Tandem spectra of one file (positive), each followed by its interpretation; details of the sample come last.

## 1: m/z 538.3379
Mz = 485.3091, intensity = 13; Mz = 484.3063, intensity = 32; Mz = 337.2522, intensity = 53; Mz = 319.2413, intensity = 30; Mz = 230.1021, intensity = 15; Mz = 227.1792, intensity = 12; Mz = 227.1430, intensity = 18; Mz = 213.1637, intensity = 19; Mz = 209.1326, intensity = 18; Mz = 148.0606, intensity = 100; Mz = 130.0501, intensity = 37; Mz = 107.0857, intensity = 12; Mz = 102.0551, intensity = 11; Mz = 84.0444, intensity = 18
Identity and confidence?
Level 3: C29H47NO8 | [M+H]+ | Glu-CA or isomer | CC(CCC(=O)NC(CCC(=O)O)C(=O)O)C1CCC2C3C(O)CC4CC(O)CCC4(C)C3CC(O)C12C Alternative with the same formula: Glu-aMCA (CC(CCC(=O)NC(CCC(=O)O)C(=O)O)C1CCC2C3C(O)C(O)C4CC(O)CCC4(C)C3CCC12C). It comes off at 3.9 min.
Fragment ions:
- 84.0444 C4H6NO+
- 102.0551 C4H8NO2+
- 107.0857 C8H11+
- 130.0501 C5H8NO3+
- 148.0606 C5H10NO4+
- 209.1326 C16H17+
- 213.1637 C16H21+
- 227.1430 C16H19O+
- 227.1792 C17H23+
- 230.1021 C10H16NO5+
- 484.3063 C29H42NO5+ loss of 3 H2O

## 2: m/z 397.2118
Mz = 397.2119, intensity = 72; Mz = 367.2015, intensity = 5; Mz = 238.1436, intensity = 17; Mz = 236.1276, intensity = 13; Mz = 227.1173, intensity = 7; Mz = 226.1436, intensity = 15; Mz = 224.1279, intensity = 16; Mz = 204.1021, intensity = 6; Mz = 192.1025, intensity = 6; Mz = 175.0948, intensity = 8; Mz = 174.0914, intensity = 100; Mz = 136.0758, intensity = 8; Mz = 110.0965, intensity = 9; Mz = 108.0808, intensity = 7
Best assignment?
Ion C23H29N2O4+, likely [M+H]+ of C23H28N2O4; structure open. (p = 0.91). It comes off at 3.5 min.
Chance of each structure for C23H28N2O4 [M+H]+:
- 51% Paynantheine, C=CC1CN2CCc3c([nH]c4cccc(OC)c34)C2CC1C(=COC)C(=O)OC
- 49% something else
Fragment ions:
- 108.0808 C7H10N+
- 110.0965 C7H12N+
- 136.0758 C8H10NO+
- 174.0914 C11H12NO+
- 192.1025 C11H14NO2+
- 204.1021 C12H14NO2+
- 224.1279 C12H18NO3+
- 226.1436 C12H20NO3+
- 227.1173 C14H15N2O+
- 236.1276 C13H18NO3+
- 238.1436 C13H20NO3+
- 367.2015 C22H27N2O3+ loss of CH2O
- 397.2119 precursor

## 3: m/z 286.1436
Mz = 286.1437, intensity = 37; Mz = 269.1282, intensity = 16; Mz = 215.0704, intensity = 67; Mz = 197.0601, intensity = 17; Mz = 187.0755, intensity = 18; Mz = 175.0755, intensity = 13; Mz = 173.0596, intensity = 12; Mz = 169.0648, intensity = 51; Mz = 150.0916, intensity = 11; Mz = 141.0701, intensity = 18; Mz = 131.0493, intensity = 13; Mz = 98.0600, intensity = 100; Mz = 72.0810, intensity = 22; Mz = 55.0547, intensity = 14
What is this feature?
Ion C17H20NO3+, likely [M+H]+ of C17H19NO3; structure open. (p = 0.95). It comes off at 3.7 min.
Chance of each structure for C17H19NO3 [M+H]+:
- 17% O=C(C=CC=CC=Cc1ccc(O)c(O)c1)N1CCCC1 (in silico)
- 83% something else
Fragment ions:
- 55.0547 C4H7+
- 72.0810 C4H10N+
- 98.0600 C5H8NO+
- 131.0493 C9H7O+
- 141.0701 C11H9+
- 150.0916 C9H12NO+
- 169.0648 C12H9O+
- 173.0596 C11H9O2+
- 175.0755 C11H11O2+
- 187.0755 C12H11O2+ loss of C5H9NO
- 197.0601 C13H9O2+ loss of C4H11NO
- 215.0704 C13H11O3+ loss of C4H9N
- 286.1437 precursor

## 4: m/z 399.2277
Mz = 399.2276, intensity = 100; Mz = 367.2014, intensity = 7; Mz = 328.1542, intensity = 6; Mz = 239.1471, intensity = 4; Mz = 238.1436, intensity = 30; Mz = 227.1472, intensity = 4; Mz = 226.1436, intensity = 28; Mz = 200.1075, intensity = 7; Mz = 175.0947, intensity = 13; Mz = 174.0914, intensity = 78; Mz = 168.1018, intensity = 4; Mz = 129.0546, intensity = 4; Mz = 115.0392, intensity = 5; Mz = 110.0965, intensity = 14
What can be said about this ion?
C23H30N2O4, seen as [M+H]+. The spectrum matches Mitragynine, CCC1CN2CCc3c([nH]c4cccc(OC)c34)C2CC1C(=COC)C(=O)OC (MSI level 2). It comes off at 3.7 min.
Fragment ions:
- 110.0965 C7H12N+
- 129.0546 C6H9O3+
- 168.1018 C9H14NO2+
- 174.0914 C11H12NO+
- 200.1075 C13H14NO+
- 226.1436 C12H20NO3+
- 238.1436 C13H20NO3+
- 328.1542 C19H22NO4+ loss of C4H9N
- 367.2014 C22H27N2O3+ loss of CH4O
- 399.2276 precursor

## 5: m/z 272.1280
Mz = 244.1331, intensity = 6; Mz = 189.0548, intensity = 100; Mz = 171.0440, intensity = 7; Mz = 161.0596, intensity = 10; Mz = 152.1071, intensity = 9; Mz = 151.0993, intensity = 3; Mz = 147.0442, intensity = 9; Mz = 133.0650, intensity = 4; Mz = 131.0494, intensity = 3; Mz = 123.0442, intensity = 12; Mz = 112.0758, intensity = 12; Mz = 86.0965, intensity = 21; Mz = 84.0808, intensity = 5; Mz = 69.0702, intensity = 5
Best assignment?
Ion C16H18NO3+, likely [M+H]+ of C16H17NO3; structure open. (p = 0.73). It comes off at 3.7 min.
Chance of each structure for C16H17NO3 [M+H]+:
- 15% O=C(C=CC=Cc1ccc(O)c(O)c1)N1C=CCCC1 (in silico)
- 85% something else
Fragment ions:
- 69.0702 C5H9+
- 84.0808 C5H10N+
- 86.0965 C5H12N+
- 112.0758 C6H10NO+
- 123.0442 C7H7O2+
- 147.0442 C9H7O2+
- 152.1071 C9H14NO+
- 161.0596 C10H9O2+
- 171.0440 C11H7O2+
- 189.0548 C11H9O3+ loss of C5H9N
- 244.1331 C15H18NO2+ loss of CO

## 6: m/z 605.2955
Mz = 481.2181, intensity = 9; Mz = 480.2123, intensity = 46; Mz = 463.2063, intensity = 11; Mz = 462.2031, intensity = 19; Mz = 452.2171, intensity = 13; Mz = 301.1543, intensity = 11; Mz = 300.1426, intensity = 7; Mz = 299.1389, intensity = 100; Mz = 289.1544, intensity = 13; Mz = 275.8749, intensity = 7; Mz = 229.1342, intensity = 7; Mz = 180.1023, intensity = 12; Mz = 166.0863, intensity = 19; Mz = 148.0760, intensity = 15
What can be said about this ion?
Ion C33H41N4O7+, likely [M+H]+ of C33H40N4O7; structure open. Class: Tetrapyrroles and derivatives. (p = 0.93). It comes off at 3.8 min.
Fragment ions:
- 148.0760 C9H10NO+
- 166.0863 C9H12NO2+
- 180.1023 C10H14NO2+
- 229.1342 C14H17N2O+
- 289.1544 C16H21N2O3+
- 299.1389 C17H19N2O3+
- 301.1543 C17H21N2O3+
- 452.2171 C25H30N3O5+
- 462.2031 C26H28N3O5+
- 480.2123 C26H30N3O6+

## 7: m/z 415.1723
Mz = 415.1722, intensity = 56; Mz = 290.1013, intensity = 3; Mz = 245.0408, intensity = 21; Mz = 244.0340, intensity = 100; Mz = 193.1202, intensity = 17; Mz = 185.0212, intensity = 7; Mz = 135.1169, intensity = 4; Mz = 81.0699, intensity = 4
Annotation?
Ion C21H28NaO7+, likely [M+Na]+ of C21H28O7; structure open. Class: Coumarins and derivatives. (p = 0.97). It comes off at 3.8 min.
Chance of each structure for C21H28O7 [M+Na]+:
- 14% CC(=CCOc1c(CCC(=O)O)c(O)cc2occc12)CCC(O)C(C)(C)O
- 12% COc1cc2ccc(=O)oc2c(OC)c1OCC=C(C)CCC(O)C(C)(C)O (in silico)
- 5% Altissimacoumarin C, COc1cc2ccc(=O)oc2c(OC)c1OCC(O)C(C)(O)CCC=C(C)C
- 69% something else
Fragment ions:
- 185.0212 C9H6NaO3+
- 193.1202 C10H18NaO2+
- 244.0340 C11H9NaO5+•
- 415.1722 precursor

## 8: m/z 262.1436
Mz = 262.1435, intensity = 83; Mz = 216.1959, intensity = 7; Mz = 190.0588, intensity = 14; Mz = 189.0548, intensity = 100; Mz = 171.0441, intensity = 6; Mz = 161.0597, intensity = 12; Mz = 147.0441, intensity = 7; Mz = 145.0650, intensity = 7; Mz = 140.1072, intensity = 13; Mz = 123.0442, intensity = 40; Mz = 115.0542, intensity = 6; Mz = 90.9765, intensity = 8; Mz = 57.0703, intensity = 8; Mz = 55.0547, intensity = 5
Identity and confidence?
Ion C15H20NO3+, likely [M+H]+ of C15H19NO3; structure open. Class: Phenols. (p = 0.97). It comes off at 3.6 min.
Chance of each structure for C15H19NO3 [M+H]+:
- 20% CC(C)CNC(=O)C=CC=Cc1ccc(O)c(O)c1 (in silico)
- 80% something else
Fragment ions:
- 55.0547 C4H7+
- 57.0703 C4H9+
- 115.0542 C9H7+
- 123.0442 C7H7O2+
- 140.1072 C8H14NO+
- 145.0650 C10H9O+
- 147.0441 C9H7O2+
- 161.0597 C10H9O2+
- 189.0548 C11H9O3+ loss of C4H11N
- 262.1435 precursor

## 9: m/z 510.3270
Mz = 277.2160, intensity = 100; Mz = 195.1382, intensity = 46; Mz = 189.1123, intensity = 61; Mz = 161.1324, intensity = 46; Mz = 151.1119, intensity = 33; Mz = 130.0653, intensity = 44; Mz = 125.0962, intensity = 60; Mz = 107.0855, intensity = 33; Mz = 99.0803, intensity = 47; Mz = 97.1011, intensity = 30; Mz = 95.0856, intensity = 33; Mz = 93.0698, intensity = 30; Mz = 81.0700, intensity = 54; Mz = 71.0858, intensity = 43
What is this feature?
Composition C24H48NO10+; not identified further. (p = 0.90). It comes off at 3.6 min.
Fragment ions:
- 71.0858 C5H11+
- 81.0700 C6H9+
- 93.0698 C7H9+
- 95.0856 C7H11+
- 97.1011 C7H13+
- 99.0803 C6H11O+
- 107.0855 C8H11+
- 125.0962 C8H13O+
- 151.1119 C10H15O+
- 161.1324 C12H17+
- 189.1123 C9H17O4+
- 195.1382 C12H19O2+
- 277.2160 C18H29O2+

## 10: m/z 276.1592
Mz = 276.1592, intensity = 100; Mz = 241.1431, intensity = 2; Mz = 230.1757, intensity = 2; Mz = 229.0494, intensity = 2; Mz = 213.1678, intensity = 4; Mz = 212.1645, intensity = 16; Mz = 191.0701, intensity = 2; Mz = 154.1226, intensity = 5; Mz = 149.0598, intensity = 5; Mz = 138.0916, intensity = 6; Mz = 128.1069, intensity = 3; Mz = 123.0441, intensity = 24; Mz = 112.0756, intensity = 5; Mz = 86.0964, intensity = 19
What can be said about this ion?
Ion C16H22NO3+, likely [M+H]+ of C16H21NO3; structure open. (p = 0.96). It comes off at 3.6 min.
Chance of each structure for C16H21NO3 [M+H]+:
- 21% O=C(C=CCCc1ccc(O)c(O)c1)N1CCCCC1 (in silico)
- 79% something else
Fragment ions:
- 86.0964 C5H12N+
- 112.0756 C6H10NO+
- 123.0441 C7H7O2+
- 128.1069 C7H14NO+
- 138.0916 C8H12NO+
- 149.0598 C9H9O2+
- 154.1226 C9H16NO+
- 191.0701 C11H11O3+ loss of C5H11N
- 276.1592 precursor

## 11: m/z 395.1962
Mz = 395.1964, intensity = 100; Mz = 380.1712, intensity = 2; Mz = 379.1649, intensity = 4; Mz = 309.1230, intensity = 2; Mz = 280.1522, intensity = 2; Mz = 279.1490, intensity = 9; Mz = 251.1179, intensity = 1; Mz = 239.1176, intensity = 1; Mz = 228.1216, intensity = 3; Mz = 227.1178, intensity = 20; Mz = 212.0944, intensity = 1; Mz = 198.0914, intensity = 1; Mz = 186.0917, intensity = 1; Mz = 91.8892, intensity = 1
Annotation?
Ion C23H27N2O4+, likely [M+H]+ of C23H26N2O4; structure open. (p = 0.75). It comes off at 3.8 min.
Chance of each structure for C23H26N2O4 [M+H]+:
- 11% C=CC1CN2C=Cc3c([nH]c4cccc(OC)c34)C2CC1C(=COC)C(=O)OC (in silico)
- 89% something else
Fragment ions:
- 186.0917 C12H12NO+
- 227.1178 C14H15N2O+
- 279.1490 C18H19N2O+
- 309.1230 C18H17N2O3+ loss of C5H10O
- 379.1649 C22H23N2O4+ loss of CH4
- 395.1964 precursor

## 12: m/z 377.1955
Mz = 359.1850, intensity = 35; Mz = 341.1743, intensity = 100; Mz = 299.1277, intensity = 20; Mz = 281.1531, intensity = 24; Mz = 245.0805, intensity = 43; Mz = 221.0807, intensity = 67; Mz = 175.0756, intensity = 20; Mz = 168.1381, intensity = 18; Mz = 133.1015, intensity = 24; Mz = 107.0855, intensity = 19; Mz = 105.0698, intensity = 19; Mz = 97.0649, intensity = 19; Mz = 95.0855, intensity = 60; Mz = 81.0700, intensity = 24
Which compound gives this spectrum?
Composition C21H29O6+; not identified further. (p = 0.98). It comes off at 3.5 min.
Fragment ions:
- 81.0700 C6H9+
- 95.0855 C7H11+
- 97.0649 C6H9O+
- 105.0698 C8H9+
- 107.0855 C8H11+
- 133.1015 C10H13+
- 175.0756 C11H11O2+
- 221.0807 C12H13O4+
- 245.0805 C14H13O4+
- 281.1531 C19H21O2+ loss of C2H8O4
- 299.1277 C18H19O4+ loss of C3H10O2
- 341.1743 C21H25O4+ loss of 2 H2O
- 359.1850 C21H27O5+ loss of H2O

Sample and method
Source: Homo sapiens
Acquired on: Q Exactive
Study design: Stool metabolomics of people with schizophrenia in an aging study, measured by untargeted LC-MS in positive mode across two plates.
Material: stool
Method: positive mode, Q Exactive
Clinical group: schizophrenia
Project: Schizophrenia and aging study
